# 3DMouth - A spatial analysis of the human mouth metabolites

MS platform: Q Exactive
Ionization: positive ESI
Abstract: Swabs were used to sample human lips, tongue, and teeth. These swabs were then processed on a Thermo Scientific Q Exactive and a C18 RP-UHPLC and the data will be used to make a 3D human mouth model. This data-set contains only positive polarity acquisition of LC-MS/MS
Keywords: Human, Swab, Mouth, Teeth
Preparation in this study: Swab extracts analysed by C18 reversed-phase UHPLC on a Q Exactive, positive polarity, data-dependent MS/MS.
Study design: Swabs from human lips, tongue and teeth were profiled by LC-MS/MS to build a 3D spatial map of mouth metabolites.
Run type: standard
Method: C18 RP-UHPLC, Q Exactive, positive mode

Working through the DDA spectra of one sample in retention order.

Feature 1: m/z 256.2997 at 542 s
144.1746 / 15 "C9H22N+"
145.1781 / 2
186.2217 / 1 "C12H28N+ (C5H10 lost)"
256.2995 / 100 "precursor"
ID: Ion formula C17H38N+; adduct and structure open. Confidence 1.00.

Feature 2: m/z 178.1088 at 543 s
83.0610 / 10 "C4H7N2+ (C4H5N3 lost)"
91.0546 / 15
94.0666 / 5 "C6H8N+ (C2H4N4 lost)"
95.0608 / 35 "C5H7N2+ (C3H5N3 lost)"
96.0560 / 9 "C4H6N3+ (C4H6N2 lost)"
97.0764 / 19 "C5H9N2+ (C3H3N3 lost)"
109.0776 / 15 "C6H9N2+ (C2H3N3 lost)"
110.0715 / 33 "C5H8N3+ (C3H4N2 lost)"
111.0804 / 5
111.0920 / 14 "C6H11N2+ (C2HN3 lost)"
112.0885 / 16 "C5H10N3+ (C3H2N2 lost)"
116.9720 / 12
119.0493 / 53
120.0555 / 10
121.0762 / 7 "C7H9N2+ (CH3N3 lost)"
122.0716 / 11 "C6H8N3+ (C2H4N2 lost)"
124.0870 / 5 "C6H10N3+ (C2H2N2 lost)"
132.1038 / 5
134.0729 / 8 "C7H8N3+ (CH4N2 lost)"
135.0681 / 6 "C6H7N4+ (C2H5N lost)"
135.0918 / 5
136.0869 / 50 "C7H10N3+ (CH2N2 lost)"
137.0821 / 100 "C6H9N4+ (C2H3N lost)"
137.1090 / 9
138.0678 / 7
138.1025 / 27 "C7H12N3+ (CN2 lost)"
139.0994 / 12 "C6H11N4+ (C2HN lost)"
139.1116 / 5
150.1047 / 4
151.0998 / 9 "C7H11N4+ (HCN lost)"
152.1203 / 5
154.0992 / 5
155.9746 / 10
161.0820 / 13 "C8H9N4+ (NH3 lost)"
162.1046 / 12
178.1102 / 44 "precursor"
ID: Ion formula C8H12N5+; adduct and structure open. Confidence 1.00.

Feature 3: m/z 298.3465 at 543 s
85.1017 / 1
102.1280 / 2 "C6H16N+"
123.0917 / 1
186.2215 / 19 "C12H28N+"
187.2248 / 3
214.2524 / 1
298.3463 / 100 "precursor"
ID: Ion formula C20H44N+; adduct and structure open. Confidence 0.97.

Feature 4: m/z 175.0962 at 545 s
81.0453 / 5 "C4H5N2+ (C3H7N2Na lost)"
82.0531 / 36
83.0609 / 7 "C4H7N2+ (C3H5N2Na lost)"
83.0861 / 17
92.0384 / 4
93.0453 / 12 "C5H5N2+ (C2H7N2Na lost)"
94.0531 / 11
95.0608 / 21 "C5H7N2+ (C2H5N2Na lost)"
96.0695 / 4
97.0773 / 4
107.0608 / 8 "C6H7N2+ (CH5N2Na lost)"
108.0562 / 8 "C5H6N3+ (C2H6NNa lost)"
108.0685 / 8
109.0764 / 6 "C6H9N2+ (CH3N2Na lost)"
110.0728 / 4
111.0558 / 4
114.0917 / 5
120.0557 / 9 "C6H6N3+ (CH6NNa lost)"
122.0717 / 7 "C6H8N3+ (CH4NNa lost)"
128.1435 / 75
129.1469 / 17
133.0652 / 6
134.0714 / 68 "C7H8N3+ (H4NNa lost)"
135.0578 / 4
135.0684 / 33
135.0807 / 100
136.0759 / 27
136.0880 / 10 "C7H10N3+ (H2NNa lost)"
137.0965 / 5
148.0866 / 11 "C6H11N3Na+ (HCN lost)"
149.0842 / 14
150.1044 / 4
151.9423 / 4
153.0916 / 9
161.0843 / 8
175.0979 / 53 "precursor"
ID: Ion formula C7H12N4Na+; adduct and structure open. This ion alone may not settle the call. Confidence 0.92.

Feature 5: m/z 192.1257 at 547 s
81.0453 / 10 "C4H5N2+"
83.0618 / 17 "C4H7N2+"
84.0562 / 11 "C3H6N3+"
85.0766 / 11 "C4H9N2+"
95.0608 / 14 "C5H7N2+ (C4H7N3 lost)"
97.0765 / 16 "C5H9N2+ (C4H5N3 lost)"
98.0728 / 9 "C4H8N3+ (C5H6N2 lost)"
107.0619 / 9 "C6H7N2+ (C3H7N3 lost)"
108.0560 / 12 "C5H6N3+ (C4H8N2 lost)"
109.0763 / 42 "C6H9N2+ (C3H5N3 lost)"
110.0716 / 48 "C5H8N3+ (C4H6N2 lost)"
111.0799 / 19
111.0932 / 33 "C6H11N2+ (C3H3N3 lost)"
112.0873 / 35 "C5H10N3+ (C4H4N2 lost)"
122.0714 / 14 "C6H8N3+ (C3H6N2 lost)"
123.0918 / 9 "C7H11N2+ (C2H3N3 lost)"
124.0871 / 20 "C6H10N3+ (C3H4N2 lost)"
125.0837 / 10 "C5H9N4+ (C4H5N lost)"
134.0712 / 20 "C7H8N3+ (C2H6N2 lost)"
135.0442 / 55
135.0916 / 11 "C8H11N2+ (CH3N3 lost)"
136.0869 / 32 "C7H10N3+ (C2H4N2 lost)"
137.0838 / 10 "C6H9N4+ (C3H5N lost)"
138.1024 / 13 "C7H12N3+ (C2H2N2 lost)"
148.0867 / 15 "C8H10N3+ (CH4N2 lost)"
149.0841 / 25 "C7H9N4+ (C2H5N lost)"
150.1046 / 42 "C8H12N3+ (CH2N2 lost)"
151.0976 / 68 "C7H11N4+ (C2H3N lost)"
152.1069 / 14
152.1201 / 14 "C8H14N3+ (CN2 lost)"
153.1137 / 17 "C7H13N4+ (C2HN lost)"
165.1139 / 11 "C8H13N4+ (HCN lost)"
175.0980 / 25 "C9H11N4+ (NH3 lost)"
176.1208 / 10
177.1134 / 15
192.1242 / 100 "precursor"
ID: Ion formula C9H14N5+; adduct and structure open. Confidence 0.96.

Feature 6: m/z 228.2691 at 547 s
116.1436 / 23 "C7H18N+"
117.1469 / 2
163.9650 / 1
228.2684 / 100 "precursor"
ID: Ion formula C15H34N+; adduct and structure open. Confidence 1.00.

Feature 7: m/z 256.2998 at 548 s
144.1746 / 13 "C9H22N+"
145.1781 / 2
186.2215 / 1 "C12H28N+ (C5H10 lost)"
256.2995 / 100 "precursor"
ID: Ion formula C17H38N+; adduct and structure open. Confidence 1.00.

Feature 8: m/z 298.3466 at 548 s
102.1280 / 2 "C6H16N+"
123.0919 / 1
186.2215 / 20 "C12H28N+"
187.2248 / 3
214.2527 / 1
298.3463 / 100 "precursor"
ID: Ion formula C20H44N+; adduct and structure open. Confidence 0.97.

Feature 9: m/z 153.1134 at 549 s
83.0609 / 8 "C4H7N2+ (C3H6N2 lost)"
84.0561 / 4 "C3H6N3+ (C4H7N lost)"
84.0813 / 4
85.0765 / 16 "C4H9N2+ (C3H4N2 lost)"
88.0047 / 9
89.0024 / 16
90.0011 / 3
94.0656 / 3
95.0607 / 20 "C5H7N2+ (C2H6N2 lost)"
96.0811 / 5 "C6H10N+ (CH3N3 lost)"
97.0099 / 7
97.0764 / 12 "C5H9N2+ (C2H4N2 lost)"
98.0076 / 14
98.0717 / 6 "C4H8N3+ (C3H5N lost)"
100.0145 / 5
101.0116 / 3
109.0763 / 15 "C6H9N2+ (CH4N2 lost)"
110.0716 / 30 "C5H8N3+ (C2H5N lost)"
111.0556 / 3
111.0800 / 19
111.0918 / 52 "C6H11N2+ (CH2N2 lost)"
112.0872 / 100 "C5H10N3+ (C2H3N lost)"
113.0712 / 4
113.0905 / 5
113.1075 / 14 "C6H13N2+ (CN2 lost)"
113.9639 / 6
114.1027 / 21 "C5H12N3+ (C2HN lost)"
117.9594 / 3
124.0870 / 3
126.1025 / 8 "C6H12N3+ (HCN lost)"
131.9740 / 4
136.0868 / 28 "C7H10N3+ (NH3 lost)"
137.1070 / 6
138.1027 / 4
153.1132 / 99 "precursor"
ID: Ion formula C7H13N4+; adduct and structure open. Confidence 1.00.

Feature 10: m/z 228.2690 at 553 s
116.1436 / 23 "C7H18N+"
117.1468 / 2
228.2684 / 100 "precursor"
ID: Ion formula C15H34N+; adduct and structure open. Confidence 0.96.

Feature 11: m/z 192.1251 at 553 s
81.0456 / 9 "C4H5N2+"
82.0657 / 8 "C5H8N+"
83.0609 / 18 "C4H7N2+"
84.0562 / 8 "C3H6N3+"
85.0765 / 11 "C4H9N2+"
95.0617 / 13 "C5H7N2+ (C4H7N3 lost)"
97.0765 / 15 "C5H9N2+ (C4H5N3 lost)"
98.0719 / 8 "C4H8N3+ (C5H6N2 lost)"
108.0560 / 10 "C5H6N3+ (C4H8N2 lost)"
109.0763 / 44 "C6H9N2+ (C3H5N3 lost)"
110.0715 / 56 "C5H8N3+ (C4H6N2 lost)"
111.0801 / 22
111.0919 / 36 "C6H11N2+ (C3H3N3 lost)"
112.0873 / 36 "C5H10N3+ (C4H4N2 lost)"
122.0717 / 14 "C6H8N3+ (C3H6N2 lost)"
124.0870 / 22 "C6H10N3+ (C3H4N2 lost)"
125.0837 / 11 "C5H9N4+ (C4H5N lost)"
133.0774 / 8 "C8H9N2+ (CH5N3 lost)"
134.0711 / 22 "C7H8N3+ (C2H6N2 lost)"
135.0441 / 37
136.0870 / 32 "C7H10N3+ (C2H4N2 lost)"
138.1025 / 13 "C7H12N3+ (C2H2N2 lost)"
148.0869 / 13 "C8H10N3+ (CH4N2 lost)"
149.0820 / 30 "C7H9N4+ (C2H5N lost)"
150.0911 / 9
150.1045 / 41 "C8H12N3+ (CH2N2 lost)"
151.0976 / 68 "C7H11N4+ (C2H3N lost)"
152.0946 / 8 "C6H10N5+ (C3H4 lost)"
152.1069 / 13
152.1202 / 12 "C8H14N3+ (CN2 lost)"
153.1135 / 21 "C7H13N4+ (C2HN lost)"
165.1137 / 10 "C8H13N4+ (HCN lost)"
175.0977 / 22 "C9H11N4+ (NH3 lost)"
176.1205 / 10
177.1134 / 12
192.1243 / 100 "precursor"
ID: Ion formula C9H14N5+; adduct and structure open. Confidence 0.96.

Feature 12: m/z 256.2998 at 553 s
144.1746 / 14 "C9H22N+"
145.1781 / 2
186.2218 / 1 "C12H28N+ (C5H10 lost)"
256.2995 / 100 "precursor"
ID: Ion formula C17H38N+; adduct and structure open. Confidence 1.00.

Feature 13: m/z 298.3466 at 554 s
102.1280 / 2 "C6H16N+"
186.2215 / 21 "C12H28N+"
187.2249 / 3
214.2526 / 1
298.3464 / 100 "precursor"
ID: Ion formula C20H44N+; adduct and structure open. Confidence 0.97.

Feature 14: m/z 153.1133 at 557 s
83.0609 / 8 "C4H7N2+ (C3H6N2 lost)"
84.0561 / 5 "C3H6N3+ (C4H7N lost)"
84.0813 / 3
85.0765 / 16 "C4H9N2+ (C3H4N2 lost)"
88.0047 / 5
89.0024 / 8
94.0656 / 4 "C6H8N+ (CH5N3 lost)"
95.0608 / 23 "C5H7N2+ (C2H6N2 lost)"
96.0812 / 5 "C6H10N+ (CH3N3 lost)"
97.0100 / 5
97.0764 / 11 "C5H9N2+ (C2H4N2 lost)"
98.0076 / 7
98.0717 / 5 "C4H8N3+ (C3H5N lost)"
109.0763 / 14 "C6H9N2+ (CH4N2 lost)"
110.0716 / 33 "C5H8N3+ (C2H5N lost)"
111.0670 / 3
111.0800 / 23
111.0918 / 52 "C6H11N2+ (CH2N2 lost)"
112.0873 / 100 "C5H10N3+ (C2H3N lost)"
113.0712 / 4
113.0894 / 5
113.1075 / 13 "C6H13N2+ (CN2 lost)"
114.1028 / 17 "C5H12N3+ (C2HN lost)"
124.0871 / 3
126.1026 / 6 "C6H12N3+ (HCN lost)"
136.0868 / 28 "C7H10N3+ (NH3 lost)"
137.1070 / 6
138.1024 / 4
153.1133 / 96 "precursor"
ID: Ion formula C7H13N4+; adduct and structure open. Confidence 1.00.

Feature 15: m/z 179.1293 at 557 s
81.0454 / 4
83.0608 / 5 "C4H7N2+ (C5H8N2 lost)"
85.0768 / 4
91.0547 / 5 "C7H7+ (C2H8N4 lost)"
95.0608 / 28 "C5H7N2+ (C4H8N2 lost)"
96.0560 / 9 "C4H6N3+ (C5H9N lost)"
97.0764 / 22 "C5H9N2+ (C4H6N2 lost)"
98.0715 / 5 "C4H8N3+ (C5H7N lost)"
109.0763 / 8 "C6H9N2+ (C3H6N2 lost)"
110.0715 / 19 "C5H8N3+ (C4H7N lost)"
111.0918 / 12 "C6H11N2+ (C3H4N2 lost)"
112.0872 / 14 "C5H10N3+ (C4H5N lost)"
116.9720 / 29
119.0492 / 11
120.0559 / 7 "C6H6N3+ (C3H9N lost)"
121.0762 / 6 "C7H9N2+ (C2H6N2 lost)"
122.0714 / 11 "C6H8N3+ (C3H7N lost)"
123.0919 / 6 "C7H11N2+ (C2H4N2 lost)"
124.0868 / 5 "C6H10N3+ (C3H5N lost)"
134.0710 / 3
136.0869 / 24 "C7H10N3+ (C2H5N lost)"
137.0820 / 100 "C6H9N4+ (C3H6 lost)"
137.1061 / 10
138.0673 / 6
138.0862 / 8
138.1023 / 28 "C7H12N3+ (C2H3N lost)"
139.0619 / 3
139.0976 / 21 "C6H11N4+ (C3H4 lost)"
139.1095 / 3
139.9876 / 9
151.0974 / 5 "C7H11N4+ (C2H4 lost)"
161.0815 / 6
162.1023 / 9 "C9H12N3+ (NH3 lost)"
163.0972 / 7 "C8H11N4+ (CH4 lost)"
164.1179 / 5
179.1283 / 32 "precursor"
ID: Ion formula C9H15N4+; adduct and structure open. Confidence 1.00.

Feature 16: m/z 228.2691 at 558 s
110.0715 / 1
116.1436 / 25 "C7H18N+"
117.1469 / 2
147.0664 / 1
188.1072 / 1
228.2684 / 100 "precursor"
ID: Ion formula C15H34N+; adduct and structure open. Confidence 0.96.

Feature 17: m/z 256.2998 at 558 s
144.1746 / 14 "C9H22N+"
145.1779 / 2
186.2216 / 1 "C12H28N+ (C5H10 lost)"
256.2995 / 100 "precursor"
ID: Ion formula C17H38N+; adduct and structure open. Likely class: Organonitrogen compounds. Confidence 1.00.

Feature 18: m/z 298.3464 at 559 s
85.1017 / 1
102.1280 / 2 "C6H16N+"
123.0917 / 1
186.2214 / 21 "C12H28N+"
187.2247 / 3
214.2526 / 1
298.3463 / 100 "precursor"
ID: Ion formula C20H44N+; adduct and structure open. Likely class: Organonitrogen compounds. Confidence 0.97.
